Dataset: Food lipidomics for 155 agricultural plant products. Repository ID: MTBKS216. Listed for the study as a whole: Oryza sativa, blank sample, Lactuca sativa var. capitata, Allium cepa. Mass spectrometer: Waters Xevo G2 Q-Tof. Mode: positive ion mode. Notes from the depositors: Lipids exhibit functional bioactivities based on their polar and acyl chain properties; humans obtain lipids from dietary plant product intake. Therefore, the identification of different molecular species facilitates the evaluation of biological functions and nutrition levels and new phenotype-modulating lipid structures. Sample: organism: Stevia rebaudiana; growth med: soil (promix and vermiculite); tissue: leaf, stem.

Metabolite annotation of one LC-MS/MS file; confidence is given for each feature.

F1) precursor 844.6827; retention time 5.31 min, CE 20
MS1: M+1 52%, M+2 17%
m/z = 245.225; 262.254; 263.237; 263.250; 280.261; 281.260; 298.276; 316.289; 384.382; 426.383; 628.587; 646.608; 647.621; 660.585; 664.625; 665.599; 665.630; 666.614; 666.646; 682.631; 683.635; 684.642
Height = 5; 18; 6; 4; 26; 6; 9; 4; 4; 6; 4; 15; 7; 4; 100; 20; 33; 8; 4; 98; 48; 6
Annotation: Ion C48H94NO10+, likely [M+H]+ of C48H93NO10; structure open. Likely class: Sphingolipids. (p = 0.95).
Peaks:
  682.631 = C42H84NO5+
  666.614 = C45H80NO2+
  664.625 = C42H82NO4+
  646.608 = C42H80NO3+
  384.382 = C24H50NO2+
  298.276 = C18H36NO2+
  280.261 = C18H34NO+
  263.237 = C18H31O+
  262.254 = C18H32N+
  245.225 = C18H29+

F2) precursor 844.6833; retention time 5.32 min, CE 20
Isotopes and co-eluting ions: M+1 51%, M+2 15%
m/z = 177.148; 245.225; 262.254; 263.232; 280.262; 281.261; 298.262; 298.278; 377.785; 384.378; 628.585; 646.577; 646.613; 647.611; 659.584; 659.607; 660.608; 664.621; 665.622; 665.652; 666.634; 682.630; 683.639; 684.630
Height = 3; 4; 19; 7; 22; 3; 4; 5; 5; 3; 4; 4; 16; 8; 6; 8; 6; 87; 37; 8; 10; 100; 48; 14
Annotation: Ion C48H94NO10+, likely [M+H]+ of C48H93NO10; structure open. Likely class: Sphingolipids. (p = 0.95).
Peaks:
  684.630 = C45H82NO3+
  683.639 = C46H83O3+
  682.630 = C42H84NO5+
  666.634 = C42H84NO4+
  665.652 = C43H85O4+
  664.621 = C42H82NO4+
  660.608 = C39H82NO6+
  659.584 = C39H79O7+
  647.611 = C46H79O+
  646.613 = C42H80NO3+
  280.262 = C18H34NO+
  262.254 = C18H32N+

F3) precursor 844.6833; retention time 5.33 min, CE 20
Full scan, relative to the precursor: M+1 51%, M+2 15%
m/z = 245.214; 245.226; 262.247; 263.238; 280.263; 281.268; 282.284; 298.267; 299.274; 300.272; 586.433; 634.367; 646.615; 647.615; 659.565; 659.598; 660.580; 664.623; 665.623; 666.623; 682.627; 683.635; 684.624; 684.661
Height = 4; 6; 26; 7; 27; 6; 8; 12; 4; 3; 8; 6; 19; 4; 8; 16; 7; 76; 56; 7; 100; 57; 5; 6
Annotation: Ion C48H94NO10+, likely [M+H]+ of C48H93NO10; structure open. Likely class: Sphingolipids. (p = 0.95).
Peaks:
  684.661 = C46H86NO2+
  684.624 = C45H82NO3+
  683.635 = C46H83O3+
  665.623 = C46H81O2+
  664.623 = C42H82NO4+
  660.580 = C38H78NO7+
  647.615 = C46H79O+
  646.615 = C42H80NO3+
  586.433 = C32H60NO8+
  280.263 = C18H34NO+
  263.238 = C18H31O+
  245.226 = C18H29+

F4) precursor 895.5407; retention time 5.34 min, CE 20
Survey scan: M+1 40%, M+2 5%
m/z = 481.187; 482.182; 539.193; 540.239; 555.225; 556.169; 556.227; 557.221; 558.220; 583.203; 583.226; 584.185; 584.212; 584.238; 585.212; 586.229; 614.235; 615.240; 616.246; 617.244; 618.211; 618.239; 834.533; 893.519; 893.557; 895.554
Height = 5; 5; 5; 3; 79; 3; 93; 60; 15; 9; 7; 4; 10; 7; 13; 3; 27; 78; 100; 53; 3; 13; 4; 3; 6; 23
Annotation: Not annotated.

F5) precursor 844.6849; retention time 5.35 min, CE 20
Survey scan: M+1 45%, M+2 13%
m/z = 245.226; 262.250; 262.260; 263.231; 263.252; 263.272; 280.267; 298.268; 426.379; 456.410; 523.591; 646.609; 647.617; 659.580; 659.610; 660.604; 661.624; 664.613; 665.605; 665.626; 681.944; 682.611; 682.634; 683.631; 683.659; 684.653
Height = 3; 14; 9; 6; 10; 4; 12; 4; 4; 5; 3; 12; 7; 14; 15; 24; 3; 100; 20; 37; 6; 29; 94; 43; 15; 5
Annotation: Ion C48H94NO10+, likely [M+H]+ of C48H93NO10; structure open. Likely class: Sphingolipids. (p = 0.91).
Peaks:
  684.653 = C42H86NO5+
  683.659 = C43H87O5+
  683.631 = C46H83O3+
  682.634 = C42H84NO5+
  682.611 = C45H80NO3+
  665.626 = C46H81O2+
  665.605 = C42H81O5+
  659.580 = C39H79O7+
  647.617 = C46H79O+
  646.609 = C42H80NO3+

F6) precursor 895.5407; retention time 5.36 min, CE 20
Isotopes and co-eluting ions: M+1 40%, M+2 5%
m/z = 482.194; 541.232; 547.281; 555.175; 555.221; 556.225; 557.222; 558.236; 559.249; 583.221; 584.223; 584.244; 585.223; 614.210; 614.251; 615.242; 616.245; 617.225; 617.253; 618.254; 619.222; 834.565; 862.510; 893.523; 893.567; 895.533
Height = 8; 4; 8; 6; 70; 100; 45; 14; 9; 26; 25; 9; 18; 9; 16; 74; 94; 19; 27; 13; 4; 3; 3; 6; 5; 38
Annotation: No confident match or formula.

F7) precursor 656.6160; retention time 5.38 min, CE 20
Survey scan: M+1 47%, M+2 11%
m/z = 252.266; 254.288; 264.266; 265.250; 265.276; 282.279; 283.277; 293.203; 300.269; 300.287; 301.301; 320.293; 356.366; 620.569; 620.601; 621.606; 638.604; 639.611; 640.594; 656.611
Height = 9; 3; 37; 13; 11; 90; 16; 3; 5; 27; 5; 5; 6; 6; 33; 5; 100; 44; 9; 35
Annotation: Ion C40H82NO5+, likely [M+H]+ of C40H81NO5; structure open. Likely class: Sphingolipids. (p = 0.94).
Peaks:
  656.611 = C40H82NO5+ precursor
  640.594 = C39H78NO5+ (CH4 lost)
  638.604 = C40H80NO4+ (H2O lost)
  620.601 = C40H78NO3+ (2 H2O lost)
  320.293 = C21H38NO+
  300.287 = C18H38NO2+
  300.269 = C21H34N+
  282.279 = C18H36NO+
  265.250 = C18H33O+
  264.266 = C18H34N+
  252.266 = C17H34N+

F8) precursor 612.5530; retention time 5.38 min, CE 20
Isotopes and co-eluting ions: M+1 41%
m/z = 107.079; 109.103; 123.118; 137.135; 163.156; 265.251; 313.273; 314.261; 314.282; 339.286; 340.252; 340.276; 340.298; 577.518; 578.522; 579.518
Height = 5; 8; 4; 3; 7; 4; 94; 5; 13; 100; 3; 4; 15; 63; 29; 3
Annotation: Fragments are those of a diacylglycerol. Mass fits DG 16:0_18:1, C37H70O5, as [M+NH4]+.
Peaks:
  577.518 = C37H69O4+ (H2O + NH3 lost)
  339.286 = C21H39O3+
  314.282 = C22H36N+
  313.273 = C19H37O3+
  123.118 = C9H15+

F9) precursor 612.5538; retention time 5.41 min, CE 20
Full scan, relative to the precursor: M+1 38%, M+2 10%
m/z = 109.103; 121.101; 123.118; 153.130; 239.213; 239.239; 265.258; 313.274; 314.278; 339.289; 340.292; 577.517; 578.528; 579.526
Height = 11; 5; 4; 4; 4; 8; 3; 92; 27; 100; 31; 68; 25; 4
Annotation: diacylglycerol; DG 16:0_18:1; C37H70O5; [M+NH4]+.
Peaks:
  577.517 = C37H69O4+ (H2O + NH3 lost)
  339.289 = C21H39O3+
  313.274 = C19H37O3+
  239.239 = C16H31O+
  123.118 = C9H15+

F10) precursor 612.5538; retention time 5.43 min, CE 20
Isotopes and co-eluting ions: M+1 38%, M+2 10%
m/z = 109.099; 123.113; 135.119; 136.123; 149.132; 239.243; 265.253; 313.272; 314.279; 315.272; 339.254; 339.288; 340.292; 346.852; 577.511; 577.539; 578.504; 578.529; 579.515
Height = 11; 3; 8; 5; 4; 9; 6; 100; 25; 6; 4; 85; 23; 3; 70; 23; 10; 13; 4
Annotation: Ion formula C37H74NO5+; adduct and structure open. Likely class: Glycerolipids. (p = 1.00).
Peaks:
  339.288 = C21H39O3+
  315.272 = C22H35O+
  313.272 = C19H37O3+
  265.253 = C18H33O+
  149.132 = C11H17+

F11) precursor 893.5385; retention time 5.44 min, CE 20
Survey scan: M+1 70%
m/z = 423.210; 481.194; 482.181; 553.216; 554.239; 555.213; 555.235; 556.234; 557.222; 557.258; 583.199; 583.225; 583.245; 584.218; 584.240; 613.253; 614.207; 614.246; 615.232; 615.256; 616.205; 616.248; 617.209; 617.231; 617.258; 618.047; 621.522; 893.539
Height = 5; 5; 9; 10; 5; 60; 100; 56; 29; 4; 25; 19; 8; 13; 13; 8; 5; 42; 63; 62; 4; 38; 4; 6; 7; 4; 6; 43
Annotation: No annotation.

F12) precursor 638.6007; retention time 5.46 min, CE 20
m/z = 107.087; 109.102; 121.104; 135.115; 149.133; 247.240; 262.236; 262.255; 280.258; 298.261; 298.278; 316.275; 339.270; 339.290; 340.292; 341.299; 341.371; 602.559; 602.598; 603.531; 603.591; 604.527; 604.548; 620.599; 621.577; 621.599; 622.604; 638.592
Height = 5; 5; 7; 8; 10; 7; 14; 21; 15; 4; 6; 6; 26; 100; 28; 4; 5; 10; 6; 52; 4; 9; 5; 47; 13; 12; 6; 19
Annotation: Ion formula C40H80NO4+; adduct and structure open. Likely class: Glycerolipids. (p = 1.00).
Peaks:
  621.577 = C40H77O4+ (NH3 lost)
  620.599 = C40H78NO3+ (H2O lost)
  339.290 = C21H39O3+
  262.255 = C18H32N+
  262.236 = C14H32NO3+
  247.240 = C18H31+
  149.133 = C11H17+
  135.115 = C10H15+
  109.102 = C8H13+
  107.087 = C8H11+

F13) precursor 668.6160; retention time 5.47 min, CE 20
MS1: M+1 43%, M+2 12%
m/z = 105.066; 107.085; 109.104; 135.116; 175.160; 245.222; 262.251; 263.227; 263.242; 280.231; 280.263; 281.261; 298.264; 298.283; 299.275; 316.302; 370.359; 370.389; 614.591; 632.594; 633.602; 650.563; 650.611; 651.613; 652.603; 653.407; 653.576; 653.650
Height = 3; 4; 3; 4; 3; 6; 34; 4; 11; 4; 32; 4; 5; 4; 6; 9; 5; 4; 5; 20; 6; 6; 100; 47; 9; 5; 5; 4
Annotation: Ion C41H82NO5+, likely [M+H]+ of C41H81NO5; structure open. Likely class: Sphingolipids. (p = 0.95).
Peaks:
  650.611 = C41H80NO4+ (H2O lost)
  632.594 = C41H78NO3+ (2 H2O lost)
  614.591 = C41H76NO2+ (3 H2O lost)
  316.302 = C22H38N+
  299.275 = C22H35+
  280.263 = C18H34NO+
  262.251 = C18H32N+
  135.116 = C10H15+
  107.085 = C8H11+

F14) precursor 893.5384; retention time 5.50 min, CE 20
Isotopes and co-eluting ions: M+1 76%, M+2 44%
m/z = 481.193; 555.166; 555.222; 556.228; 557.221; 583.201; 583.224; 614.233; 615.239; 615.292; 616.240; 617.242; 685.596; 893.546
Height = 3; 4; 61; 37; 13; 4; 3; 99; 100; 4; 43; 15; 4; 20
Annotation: Unassigned.

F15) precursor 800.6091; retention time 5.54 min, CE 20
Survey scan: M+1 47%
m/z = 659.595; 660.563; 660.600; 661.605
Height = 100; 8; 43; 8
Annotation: Lipid PE 40:2 (C45H86NO8P, [M+H]+); chains and positions are not fixed. (p = 0.98).
Peaks:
  659.595 = C43H79O4+

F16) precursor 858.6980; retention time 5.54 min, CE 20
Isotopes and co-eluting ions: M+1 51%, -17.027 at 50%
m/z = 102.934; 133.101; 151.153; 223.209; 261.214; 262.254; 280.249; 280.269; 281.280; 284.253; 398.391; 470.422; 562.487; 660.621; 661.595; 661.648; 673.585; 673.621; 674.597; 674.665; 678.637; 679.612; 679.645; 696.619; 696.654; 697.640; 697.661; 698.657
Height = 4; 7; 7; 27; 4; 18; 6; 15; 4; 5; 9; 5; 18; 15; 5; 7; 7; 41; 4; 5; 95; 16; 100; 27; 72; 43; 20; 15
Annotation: Ion C49H96NO10+, likely [M+H]+ of C49H95NO10; structure open. Likely class: Sphingolipids. (p = 0.92).
Peaks:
  697.640 = C43H85O6+
  696.654 = C43H86NO5+
  696.619 = C42H82NO6+
  678.637 = C43H84NO4+
  674.665 = C48H84N+
  674.597 = C39H80NO7+
  661.648 = C44H85O3+
  661.595 = C39H81O7+
  470.422 = C28H56NO4+
  262.254 = C18H32N+
  133.101 = C10H13+

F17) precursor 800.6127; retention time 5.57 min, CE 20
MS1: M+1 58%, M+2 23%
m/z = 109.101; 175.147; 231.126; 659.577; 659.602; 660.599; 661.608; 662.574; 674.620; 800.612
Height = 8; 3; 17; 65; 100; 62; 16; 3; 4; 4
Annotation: PE 40:2, C45H86NO8P, [M+H]+; phosphatidylethanolamine by its class-specific fragments.
Peaks:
  800.612 = C45H87NO8P+ precursor
  659.602 = C43H79O4+
  109.101 = C8H13+

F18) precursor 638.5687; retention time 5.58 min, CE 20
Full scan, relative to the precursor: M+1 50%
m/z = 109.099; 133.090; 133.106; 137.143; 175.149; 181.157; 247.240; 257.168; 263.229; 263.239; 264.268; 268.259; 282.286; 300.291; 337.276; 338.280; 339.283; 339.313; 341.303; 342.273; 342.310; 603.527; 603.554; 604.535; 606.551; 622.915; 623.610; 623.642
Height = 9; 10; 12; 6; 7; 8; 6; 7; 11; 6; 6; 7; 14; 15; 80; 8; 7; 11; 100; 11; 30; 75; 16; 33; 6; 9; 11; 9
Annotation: Ion formula C39H76NO5+; adduct and structure open. Likely class: Glycerolipids. (p = 0.99).
Peaks:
  606.551 = C38H72NO4+ (CH4O lost)
  604.535 = C38H70NO4+ (CH6O lost)
  341.303 = C21H41O3+
  337.276 = C21H37O3+
  300.291 = C18H38NO2+
  264.268 = C18H34N+
  263.239 = C18H31O+
  247.240 = C18H31+
  181.157 = C12H21O+
  175.149 = C13H19+

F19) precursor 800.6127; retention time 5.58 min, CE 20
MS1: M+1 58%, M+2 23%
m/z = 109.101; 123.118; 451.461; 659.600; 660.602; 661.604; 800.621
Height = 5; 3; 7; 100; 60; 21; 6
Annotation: phosphatidylethanolamine; PE 40:2; C45H86NO8P; [M+H]+.
Peaks:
  800.621 = C45H87NO8P+ precursor
  660.602 = C39H83NO4P+
  659.600 = C43H79O4+
  109.101 = C8H13+

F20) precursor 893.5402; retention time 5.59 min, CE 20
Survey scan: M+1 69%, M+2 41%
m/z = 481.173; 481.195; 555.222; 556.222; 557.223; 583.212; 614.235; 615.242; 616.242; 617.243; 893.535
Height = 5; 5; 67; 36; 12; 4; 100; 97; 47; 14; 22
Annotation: No confident match or formula.

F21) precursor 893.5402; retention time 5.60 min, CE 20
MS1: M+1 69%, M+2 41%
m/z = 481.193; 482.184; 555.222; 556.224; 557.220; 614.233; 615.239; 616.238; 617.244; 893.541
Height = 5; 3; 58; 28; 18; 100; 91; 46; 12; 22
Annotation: No annotation.

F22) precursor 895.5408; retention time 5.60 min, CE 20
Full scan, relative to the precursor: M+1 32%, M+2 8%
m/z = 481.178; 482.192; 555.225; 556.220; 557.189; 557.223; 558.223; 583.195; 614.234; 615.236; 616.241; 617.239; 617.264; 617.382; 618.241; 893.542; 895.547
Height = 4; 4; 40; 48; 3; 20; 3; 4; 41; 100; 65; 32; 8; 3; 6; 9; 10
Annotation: Unassigned.
